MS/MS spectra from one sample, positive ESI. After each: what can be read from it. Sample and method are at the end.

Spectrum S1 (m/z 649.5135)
282.2788[282] [C18H36NO+] 283.2823[63] 300.2886[148] [C18H38NO2+] 301.2927[36] 302.3037[46] [C18H40NO2+] 336.2509[1000] [C18H35NNaO3+] 337.2540[210].
What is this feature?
Composition C36H70N2NaO6+; not identified further. This ion alone may not settle the call. Estimated probability 0.95. Observed at 386 s.

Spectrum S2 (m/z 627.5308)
86.0950[88] 132.1018[438] [C6H14NO2+] 133.0869[37] 133.1036[43] 183.1719[47] 268.2618[49] [C17H34NO+] 296.2579[33] 314.2687[1000] [C18H36NO3+] 315.2706[189] 319.2277[53] 624.0347[105] 625.0366[45].
Best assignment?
Composition C36H71N2O6+; not identified further. Estimated probability 0.97. Observed at 386 s.

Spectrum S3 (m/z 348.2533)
120.0805[592] [C8H10N+] 121.0837[37] 166.0861[1000] [C9H12NO2+] 167.0895[104] 183.1747[40] [C12H23O+] 348.2533[115] [precursor].
Annotation?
N-Dodecanoylphenylalanine, C21H33NO3, [M+H]+, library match (level 2). SMILES CCCCCCCCCCCC(=O)NC(Cc1ccccc1)C(=O)O Chain, branch and double-bond positions are not determined. Observed at 387 s.

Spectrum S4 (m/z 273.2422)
81.0687[47] [C6H9+] 83.0851[78] [C6H11+] 85.1010[161] [C6H13+] 95.0849[251] [C7H11+] 103.0748[59] [C5H11O2+] 109.0995[150] 113.1319[36] 123.1162[73] [C9H15+] 183.1746[1000] [C12H23O+ loss of C4H10O2] 184.1758[122] 201.1844[484] [C12H25O2+ loss of C4H8O] 219.1951[164] [C12H27O3+ loss of C4H6] 220.1974[45] 255.2324[270].
Which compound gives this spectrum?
Likely formula C16H32O3 ([M+H]+, ion C16H33O3+). Likely class: Fatty Acyls. Estimated probability 0.99. Observed at 416 s.

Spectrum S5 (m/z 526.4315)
89.0592[395] 133.0862[265] 177.1116[167] 221.1398[59] 265.1607[33] 271.2605[105] 315.2919[108] 327.1992[220] 328.2062[62] 465.3722[50] 509.4045[1000] [C27H57O8+ loss of NH3] 510.4086[306] 511.4144[61] 526.4330[863] [precursor].
Which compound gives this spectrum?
Likely formula C27H56O8 ([M+NH4]+, ion C27H60NO8+). Likely class: Organooxygen compounds. Estimated probability 0.91. Observed at 420 s.
Chance of each structure for C27H56O8 [M+NH4]+: CCCCCCCCCCCCCOCCOCCOCCOCCOCCOCCOCCO (0.23); CC(C)CCCCCCCCCCOCCOCCOCCOCCOCCOCCOCCO (0.16); other (0.61)

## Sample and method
Organism: Homo sapiens
Acquired on: maXis
Preparation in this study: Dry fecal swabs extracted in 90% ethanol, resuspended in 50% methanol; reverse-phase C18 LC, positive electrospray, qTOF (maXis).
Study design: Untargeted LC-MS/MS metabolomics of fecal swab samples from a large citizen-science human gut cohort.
Material: feces
Clinical group: unhealthy (not otherwise specified)
Extract: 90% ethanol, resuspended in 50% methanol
Title: AmericanGut3K dataset
Tags: Fecal
Accession: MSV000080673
